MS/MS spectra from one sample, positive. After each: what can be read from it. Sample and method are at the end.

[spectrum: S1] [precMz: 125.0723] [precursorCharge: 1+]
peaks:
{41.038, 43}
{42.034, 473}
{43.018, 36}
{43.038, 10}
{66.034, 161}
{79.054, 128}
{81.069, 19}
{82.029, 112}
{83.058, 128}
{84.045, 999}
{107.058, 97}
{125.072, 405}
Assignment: The ion is C6H9N2O+. RT = 7011 s.
Assigned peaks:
  m/z 84.045 C4H6NO+
  m/z 82.029 C4H4NO+
  m/z 66.034 C4H4N+
  m/z 42.034 C2H4N+
  m/z 41.038 C3H5+

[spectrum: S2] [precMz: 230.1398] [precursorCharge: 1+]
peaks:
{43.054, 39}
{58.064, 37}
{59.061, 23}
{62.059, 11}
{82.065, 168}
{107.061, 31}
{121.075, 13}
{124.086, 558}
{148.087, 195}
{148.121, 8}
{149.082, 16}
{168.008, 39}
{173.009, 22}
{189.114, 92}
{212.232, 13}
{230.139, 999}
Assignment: The ion is C12H16N5+. RT = 7016 s.
Assigned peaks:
  m/z 230.139 precursor
  m/z 189.114 C10H13N4+
  m/z 148.087 C8H10N3+
  m/z 124.086 C6H10N3+
  m/z 107.061 C6H7N2+
  m/z 82.065 C5H8N+
  m/z 59.061 C2H7N2+
  m/z 58.064 C3H8N+
  m/z 43.054 C3H7+

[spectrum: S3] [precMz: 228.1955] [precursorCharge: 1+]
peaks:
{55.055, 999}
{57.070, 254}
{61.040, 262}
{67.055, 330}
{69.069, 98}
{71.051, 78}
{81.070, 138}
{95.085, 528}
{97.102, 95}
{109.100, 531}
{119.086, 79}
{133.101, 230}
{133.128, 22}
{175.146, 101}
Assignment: The ion is C13H26NO2+. RT = 7001 s.
Assigned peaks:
  m/z 133.101 C10H13+
  m/z 119.086 C9H11+
  m/z 109.100 C8H13+
  m/z 97.102 C7H13+
  m/z 95.085 C7H11+
  m/z 81.070 C6H9+
  m/z 69.069 C5H9+
  m/z 67.055 C5H7+
  m/z 57.070 C4H9+
  m/z 55.055 C4H7+

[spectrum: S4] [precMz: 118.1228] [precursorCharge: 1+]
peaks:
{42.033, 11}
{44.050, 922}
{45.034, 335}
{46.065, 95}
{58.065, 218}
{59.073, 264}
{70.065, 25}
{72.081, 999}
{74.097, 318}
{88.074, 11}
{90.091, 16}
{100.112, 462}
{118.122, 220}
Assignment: C6H15NO, seen as [M+H]+. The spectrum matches N,N-Diethylethanolamine, CCN(CC)CCO (MSI level 2). Class: Organonitrogen compounds. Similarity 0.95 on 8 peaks. RT = 7012 s.
Assigned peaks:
  m/z 118.122 precursor
  m/z 100.112 C6H14N+
  m/z 74.097 C4H12N+
  m/z 72.081 C4H10N+
  m/z 70.065 C4H8N+
  m/z 58.065 C3H8N+
  m/z 46.065 C2H8N+
  m/z 45.034 C2H5O+
  m/z 44.050 C2H6N+

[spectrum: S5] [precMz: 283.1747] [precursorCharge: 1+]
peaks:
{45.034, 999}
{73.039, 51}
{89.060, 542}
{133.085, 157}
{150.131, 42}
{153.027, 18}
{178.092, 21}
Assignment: [M+H]+ of C12H26O7: Hexaethylene glycol, OCCOCCOCCOCCOCCOCCO, or an isomer much like it. Likely class: Organooxygen compounds. RT = 6990 s.
Assigned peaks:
  m/z 133.085 C6H13O3+
  m/z 89.060 C4H9O2+
  m/z 45.034 C2H5O+
Structure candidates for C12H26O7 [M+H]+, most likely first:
  0.48 Hexaethylene glycol, OCCOCCOCCOCCOCCOCCO
  0.52 something else

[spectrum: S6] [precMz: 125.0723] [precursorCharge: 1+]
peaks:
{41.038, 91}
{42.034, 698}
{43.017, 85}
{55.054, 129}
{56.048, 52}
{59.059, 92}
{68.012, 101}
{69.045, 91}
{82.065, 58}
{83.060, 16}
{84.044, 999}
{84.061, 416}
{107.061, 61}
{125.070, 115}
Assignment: The ion is C6H9N2O+. RT = 7017 s.
Assigned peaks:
  m/z 125.070 precursor
  m/z 107.061 C6H7N2+
  m/z 84.044 C4H6NO+
  m/z 82.065 C5H8N+
  m/z 69.045 C3H5N2+
  m/z 68.012 C3H2NO+
  m/z 55.054 C4H7+
  m/z 43.017 C2H3O+
  m/z 42.034 C2H4N+
  m/z 41.038 C3H5+

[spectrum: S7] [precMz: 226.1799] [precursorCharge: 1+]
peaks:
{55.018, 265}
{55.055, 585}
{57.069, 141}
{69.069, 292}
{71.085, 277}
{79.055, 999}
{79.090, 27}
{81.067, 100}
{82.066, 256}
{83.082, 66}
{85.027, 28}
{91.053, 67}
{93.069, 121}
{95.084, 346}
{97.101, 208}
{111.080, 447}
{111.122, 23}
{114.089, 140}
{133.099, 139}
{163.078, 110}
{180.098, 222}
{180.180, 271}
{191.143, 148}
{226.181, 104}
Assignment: C13H24NO2+; most likely C13H23NO2 as [M+H]+. No structure assigned. RT = 6994 s.
Assigned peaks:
  m/z 226.181 precursor
  m/z 191.143 C13H19O+
  m/z 111.080 C7H11O+
  m/z 97.101 C7H13+
  m/z 93.069 C7H9+
  m/z 82.066 C5H8N+
  m/z 79.055 C6H7+
  m/z 71.085 C5H11+
  m/z 69.069 C5H9+
  m/z 57.069 C4H9+
  m/z 55.055 C4H7+
  m/z 55.018 C3H3O+

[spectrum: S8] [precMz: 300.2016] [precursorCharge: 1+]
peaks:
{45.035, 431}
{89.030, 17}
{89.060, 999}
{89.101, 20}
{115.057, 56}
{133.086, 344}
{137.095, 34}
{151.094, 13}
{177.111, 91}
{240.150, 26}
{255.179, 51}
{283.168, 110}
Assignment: Best structure, with high confidence: Hexaethylene glycol, OCCOCCOCCOCCOCCOCCO (C12H26O7, [M+NH4]+). RT = 7015 s.
Assigned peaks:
  m/z 133.086 C6H13O3+ (piece *CCOCCOCCO)
  m/z 89.060 C4H9O2+ (piece *CCOCCO)
Structure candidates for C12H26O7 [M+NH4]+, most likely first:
  0.90 Hexaethylene glycol, OCCOCCOCCOCCOCCOCCO
  0.10 something else

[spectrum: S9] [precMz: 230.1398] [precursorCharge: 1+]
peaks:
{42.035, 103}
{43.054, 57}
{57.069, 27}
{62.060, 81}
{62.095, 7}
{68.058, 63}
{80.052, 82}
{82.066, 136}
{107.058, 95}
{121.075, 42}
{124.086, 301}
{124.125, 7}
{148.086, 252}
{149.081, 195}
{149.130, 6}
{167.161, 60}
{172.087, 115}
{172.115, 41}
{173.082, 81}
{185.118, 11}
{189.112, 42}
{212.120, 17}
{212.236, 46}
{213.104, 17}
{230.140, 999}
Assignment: The ion is C12H16N5+. Likely class: Diazines. RT = 7018 s.
Assigned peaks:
  m/z 230.140 precursor
  m/z 173.082 C9H9N4+
  m/z 172.087 C10H10N3+
  m/z 149.081 C7H9N4+
  m/z 148.086 C8H10N3+
  m/z 124.086 C6H10N3+
  m/z 121.075 C7H9N2+
  m/z 82.066 C5H8N+
  m/z 57.069 C4H9+
  m/z 43.054 C3H7+
  m/z 42.035 C2H4N+

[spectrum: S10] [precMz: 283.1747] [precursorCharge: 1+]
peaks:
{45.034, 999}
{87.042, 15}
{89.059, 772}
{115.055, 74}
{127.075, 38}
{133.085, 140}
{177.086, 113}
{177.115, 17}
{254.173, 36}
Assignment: [M+H]+ of C12H26O7: Hexaethylene glycol, OCCOCCOCCOCCOCCOCCO, or an isomer much like it. Likely class: Organooxygen compounds. RT = 6992 s.
Assigned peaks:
  m/z 133.085 C6H13O3+
  m/z 115.055 C9H7+
  m/z 89.059 C4H9O2+
  m/z 45.034 C2H5O+
Structure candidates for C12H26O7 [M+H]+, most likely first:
  0.48 Hexaethylene glycol, OCCOCCOCCOCCOCCOCCO
  0.52 something else

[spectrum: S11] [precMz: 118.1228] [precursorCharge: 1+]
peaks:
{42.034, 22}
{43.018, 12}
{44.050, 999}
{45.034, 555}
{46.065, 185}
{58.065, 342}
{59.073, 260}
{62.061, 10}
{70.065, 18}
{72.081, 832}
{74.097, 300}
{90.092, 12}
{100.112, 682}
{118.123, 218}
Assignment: Level 2: N,N-Diethylethanolamine | C6H15NO | [M+H]+ | CCN(CC)CCO Regioisomers cannot be ruled out by MS2. Compound class: Organic nitrogen compounds / Organonitrogen compounds. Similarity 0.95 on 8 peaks. RT = 7014 s.
Assigned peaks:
  m/z 118.123 precursor
  m/z 100.112 C6H14N+
  m/z 74.097 C4H12N+
  m/z 72.081 C4H10N+
  m/z 70.065 C4H8N+
  m/z 58.065 C3H8N+
  m/z 46.065 C2H8N+
  m/z 45.034 C2H5O+
  m/z 44.050 C2H6N+

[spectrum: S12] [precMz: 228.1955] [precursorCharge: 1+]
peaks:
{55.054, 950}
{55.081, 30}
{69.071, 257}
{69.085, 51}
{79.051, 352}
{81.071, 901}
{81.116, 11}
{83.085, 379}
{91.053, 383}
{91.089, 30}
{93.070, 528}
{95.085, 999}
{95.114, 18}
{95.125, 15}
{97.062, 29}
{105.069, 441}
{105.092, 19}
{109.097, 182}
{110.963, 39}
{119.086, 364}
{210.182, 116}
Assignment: The ion is C13H26NO2+. RT = 7003 s.
Assigned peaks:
  m/z 119.086 C9H11+
  m/z 105.069 C8H9+
  m/z 95.085 C7H11+
  m/z 93.070 C7H9+
  m/z 83.085 C6H11+
  m/z 81.071 C6H9+
  m/z 55.054 C4H7+

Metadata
Sample origin: Homo sapiens
Acquired on: 6545 Q-TOF LC/MS
Dose: 5 uL injection
Data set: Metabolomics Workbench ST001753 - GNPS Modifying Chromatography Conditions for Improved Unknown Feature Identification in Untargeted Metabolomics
Tags: GNPS
